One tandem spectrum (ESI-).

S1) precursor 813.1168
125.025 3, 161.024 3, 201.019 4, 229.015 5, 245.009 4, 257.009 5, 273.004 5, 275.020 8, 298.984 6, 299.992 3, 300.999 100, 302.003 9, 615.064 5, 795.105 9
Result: C36H29O22-; most likely C36H30O22 as [M-H]-. No structure assigned. Class: Tannins. CE 27.5.
Peak assignments: 795.105 C36H27O21- (H2O lost) | 615.064 C27H19O17- | 275.020 C13H7O7-
Candidates for C36H30O22 [M-H]-, with the chance of each: O=C(CC(O)c1ccc(O)c(O)c1)OC1OC2COC(=O)c3cc(O)c(O)c(O)c3-c3c(cc(O)c(O)c3O)C(=O)OC2C(OC(=O)c2cc(O)c(O)c(O)c2)C1O (in silico) (0.18) | not listed (0.82)

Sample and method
Species named by the depositors: Persicaria chinensis
MS platform: Q Exactive
Study: Reference metabolome of Persicaria chinensis, several tissues, redundant spectra removed
